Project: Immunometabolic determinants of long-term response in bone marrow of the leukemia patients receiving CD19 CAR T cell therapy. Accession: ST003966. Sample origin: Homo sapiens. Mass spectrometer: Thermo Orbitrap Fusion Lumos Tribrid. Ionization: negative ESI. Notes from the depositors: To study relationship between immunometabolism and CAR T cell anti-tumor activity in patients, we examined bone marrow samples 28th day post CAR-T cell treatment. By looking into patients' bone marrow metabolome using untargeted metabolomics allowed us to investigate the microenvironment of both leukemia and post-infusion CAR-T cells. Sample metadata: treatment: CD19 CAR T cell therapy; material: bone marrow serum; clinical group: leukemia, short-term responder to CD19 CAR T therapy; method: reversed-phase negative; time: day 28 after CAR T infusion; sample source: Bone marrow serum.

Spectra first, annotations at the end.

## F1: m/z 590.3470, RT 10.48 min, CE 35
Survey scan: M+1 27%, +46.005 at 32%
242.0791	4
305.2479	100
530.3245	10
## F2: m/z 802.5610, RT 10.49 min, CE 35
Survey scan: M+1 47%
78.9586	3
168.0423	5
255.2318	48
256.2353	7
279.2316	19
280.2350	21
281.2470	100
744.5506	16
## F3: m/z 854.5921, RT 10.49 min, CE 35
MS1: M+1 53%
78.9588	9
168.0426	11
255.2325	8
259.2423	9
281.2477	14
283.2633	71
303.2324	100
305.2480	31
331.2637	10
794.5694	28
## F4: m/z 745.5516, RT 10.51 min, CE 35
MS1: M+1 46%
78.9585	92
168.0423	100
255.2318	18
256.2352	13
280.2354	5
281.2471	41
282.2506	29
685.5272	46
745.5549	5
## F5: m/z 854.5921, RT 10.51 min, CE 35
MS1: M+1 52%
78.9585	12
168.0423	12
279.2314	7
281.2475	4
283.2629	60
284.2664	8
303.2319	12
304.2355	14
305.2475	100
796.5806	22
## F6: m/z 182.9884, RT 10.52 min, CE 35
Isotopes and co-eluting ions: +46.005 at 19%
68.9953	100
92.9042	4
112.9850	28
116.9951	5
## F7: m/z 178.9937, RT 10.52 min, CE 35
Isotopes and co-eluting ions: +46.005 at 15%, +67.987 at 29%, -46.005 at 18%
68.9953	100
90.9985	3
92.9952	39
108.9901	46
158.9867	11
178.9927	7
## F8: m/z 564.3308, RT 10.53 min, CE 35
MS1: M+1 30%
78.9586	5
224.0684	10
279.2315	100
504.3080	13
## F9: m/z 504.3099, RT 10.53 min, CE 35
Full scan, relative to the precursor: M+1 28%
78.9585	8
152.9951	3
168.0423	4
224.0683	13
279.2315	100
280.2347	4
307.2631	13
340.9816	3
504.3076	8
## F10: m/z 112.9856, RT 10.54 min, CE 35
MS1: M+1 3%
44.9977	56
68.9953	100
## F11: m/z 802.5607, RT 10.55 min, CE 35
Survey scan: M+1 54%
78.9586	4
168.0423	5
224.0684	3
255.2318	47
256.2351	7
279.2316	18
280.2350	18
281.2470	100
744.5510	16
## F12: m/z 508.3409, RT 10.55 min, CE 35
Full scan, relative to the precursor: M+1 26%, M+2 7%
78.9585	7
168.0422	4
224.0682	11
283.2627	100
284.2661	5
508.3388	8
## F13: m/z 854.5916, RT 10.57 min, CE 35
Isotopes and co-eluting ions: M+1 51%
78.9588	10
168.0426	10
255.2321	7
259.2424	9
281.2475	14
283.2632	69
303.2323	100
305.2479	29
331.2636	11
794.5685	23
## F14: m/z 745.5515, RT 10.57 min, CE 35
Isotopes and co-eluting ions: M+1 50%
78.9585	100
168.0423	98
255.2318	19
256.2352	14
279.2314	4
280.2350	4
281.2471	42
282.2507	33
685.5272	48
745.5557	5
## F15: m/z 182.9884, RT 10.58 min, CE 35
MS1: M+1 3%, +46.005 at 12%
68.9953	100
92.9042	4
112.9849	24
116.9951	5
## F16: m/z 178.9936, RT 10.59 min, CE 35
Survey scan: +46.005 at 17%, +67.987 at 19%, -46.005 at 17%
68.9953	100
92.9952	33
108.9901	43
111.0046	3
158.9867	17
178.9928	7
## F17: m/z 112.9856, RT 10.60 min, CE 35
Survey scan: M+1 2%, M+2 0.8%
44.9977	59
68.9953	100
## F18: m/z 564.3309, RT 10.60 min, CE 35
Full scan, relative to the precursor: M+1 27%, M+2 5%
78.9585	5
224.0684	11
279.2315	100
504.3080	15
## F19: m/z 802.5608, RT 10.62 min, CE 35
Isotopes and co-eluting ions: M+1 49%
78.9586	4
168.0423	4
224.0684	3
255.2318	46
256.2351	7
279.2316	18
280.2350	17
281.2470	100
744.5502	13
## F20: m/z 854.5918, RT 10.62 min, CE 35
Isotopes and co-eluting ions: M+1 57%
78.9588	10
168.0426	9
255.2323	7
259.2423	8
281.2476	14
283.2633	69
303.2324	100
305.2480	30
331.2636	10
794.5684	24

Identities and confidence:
F1 (590.3470): LPC 20:3, C28H52NO7P, [M+HCOO]-; lysophosphatidylcholine by its class-specific fragments. Double-bond position and branching are not determined.
F2 (802.5610): Ion C43H81NO10P-, likely [M+HCOO]- of C42H80NO8P; structure open. Likely class: Glycerophospholipids.
Assigned peaks: 744.5506 C41H79NO8P- (loss of C2H2O2); 281.2470 C18H33O2-; 279.2316 C18H31O2-; 255.2318 C16H31O2-; 168.0423 C4H11NO4P-
F3 (854.5921): Level 3: PC 18:0_20:4 | C46H84NO8P | [M+HCOO]-. Chain lengths come from the fragments; sn-positions and double-bond positions are open.
Assigned peaks: 283.2633 C18H35O2-; 281.2477 C18H33O2-; 259.2423 C19H31-; 255.2325 C16H31O2-; 168.0426 C4H11NO4P-; 78.9588 O3P-
F4 (745.5516): [M+HCOO]- of SM 34:2;O2, C39H77N2O6P (rule-based lipid annotation).
Assigned peaks: 745.5549 C40H78N2O8P- (precursor); 685.5272 C38H74N2O6P- (loss of C2H4O2); 281.2471 C18H33O2-; 255.2318 C16H31O2-; 168.0423 C4H11NO4P-; 78.9585 O3P-
F5 (854.5921): Ion C47H85NO10P-, likely [M+HCOO]- of C46H84NO8P; structure open. Likely class: Glycerophospholipids.
Assigned peaks: 796.5806 C45H83NO8P- (loss of C2H2O2); 305.2475 C20H33O2-; 303.2319 C20H31O2-; 283.2629 C18H35O2-; 281.2475 C18H33O2-; 279.2314 C18H31O2-; 168.0423 C4H11NO4P-; 78.9585 O3P-
F6 (182.9884): Composition C3HF6O2-; not identified further. Likely class: Organooxygen compounds.
Assigned peaks: 112.9850 C2F3O2- (loss of CHF3); 68.9953 CF3-
F7 (178.9937): Composition C4HF6O-; not identified further. Estimated probability 0.98.
Assigned peaks: 178.9927 C4HF6O- (precursor); 158.9867 C4F5O- (loss of HF); 108.9901 C3F3O- (loss of CHF3); 92.9952 C3F3- (loss of CHF3O); 68.9953 CF3-
F8 (564.3308): Lipid: LPC 18:2 (C26H50NO7P, [M+HCOO]-). The chain is known only by its carbons and double bonds.
Assigned peaks: 504.3080 C25H47NO7P- (loss of C2H4O2); 279.2315 C18H31O2-; 224.0684 C7H15NO5P-; 78.9586 O3P-
F9 (504.3099): [M-H]- of LPE 20:2, C25H48NO7P (rule-based lipid annotation).
Assigned peaks: 504.3076 C25H47NO7P- (precursor); 307.2631 C20H35O2-; 279.2315 C18H31O2-; 224.0683 C7H15NO5P-; 78.9585 O3P-
F10 (112.9856): Composition C2F3O2-; not identified further. Likely class: Carboxylic acids and derivatives. May be an in-source fragment.
Assigned peaks: 68.9953 CF3- (loss of CO2)
F11 (802.5607): Ion C43H81NO10P-, likely [M+HCOO]- of C42H80NO8P; structure open. Likely class: Glycerophospholipids.
Assigned peaks: 744.5510 C41H79NO8P- (loss of C2H2O2); 281.2470 C18H33O2-; 279.2316 C18H31O2-; 255.2318 C16H31O2-; 168.0423 C4H11NO4P-; 78.9586 O3P-
F12 (508.3409): Composition C25H51NO7P-; not identified further. Likely class: Glycerophospholipids.
Assigned peaks: 508.3388 C25H51NO7P- (precursor); 283.2627 C18H35O2-; 224.0682 C7H15NO5P-; 78.9585 O3P-
F13 (854.5916): phosphatidylcholine; PC 18:0_20:4; C46H84NO8P; [M+HCOO]-. Chain lengths come from the fragments; sn-positions and double-bond positions are open.
Assigned peaks: 794.5685 C45H81NO8P- (loss of C2H4O2); 283.2632 C18H35O2-; 281.2475 C18H33O2-; 259.2424 C19H31-; 255.2321 C16H31O2-; 168.0426 C4H11NO4P-; 78.9588 O3P-
F14 (745.5515): [M+HCOO]- of SM 34:2;O2, C39H77N2O6P (rule-based lipid annotation). Only the total of carbons and double bonds is known.
Assigned peaks: 685.5272 C38H74N2O6P- (loss of C2H4O2); 281.2471 C18H33O2-; 255.2318 C16H31O2-; 168.0423 C4H11NO4P-; 78.9585 O3P-
F15 (182.9884): Composition C3HF6O2-; not identified further. Likely class: Organooxygen compounds.
Assigned peaks: 112.9849 C2F3O2- (loss of CHF3); 68.9953 CF3-
F16 (178.9936): Composition C4HF6O-; not identified further. Estimated probability 0.98.
Assigned peaks: 178.9928 C4HF6O- (precursor); 158.9867 C4F5O- (loss of HF); 108.9901 C3F3O- (loss of CHF3); 92.9952 C3F3- (loss of CHF3O); 68.9953 CF3-
F17 (112.9856): Composition C2F3O2-; not identified further. Likely class: Carboxylic acids and derivatives. May be an in-source fragment. Estimated probability 0.98.
Assigned peaks: 68.9953 CF3- (loss of CO2)
F18 (564.3309): Level 3: LPC 18:2 | C26H50NO7P | [M+HCOO]-. The chain is known only by its carbons and double bonds.
Assigned peaks: 504.3080 C25H47NO7P- (loss of C2H4O2); 279.2315 C18H31O2-; 224.0684 C7H15NO5P-; 78.9585 O3P-
F19 (802.5608): Ion C43H81NO10P-, likely [M+HCOO]- of C42H80NO8P; structure open. Likely class: Glycerophospholipids.
Assigned peaks: 744.5502 C41H79NO8P- (loss of C2H2O2); 281.2470 C18H33O2-; 279.2316 C18H31O2-; 255.2318 C16H31O2-; 168.0423 C4H11NO4P-
F20 (854.5918): phosphatidylcholine; PC 18:0_20:4; C46H84NO8P; [M+HCOO]-.
Assigned peaks: 794.5684 C45H81NO8P- (loss of C2H4O2); 283.2633 C18H35O2-; 281.2476 C18H33O2-; 259.2423 C19H31-; 255.2323 C16H31O2-; 168.0426 C4H11NO4P-; 78.9588 O3P-
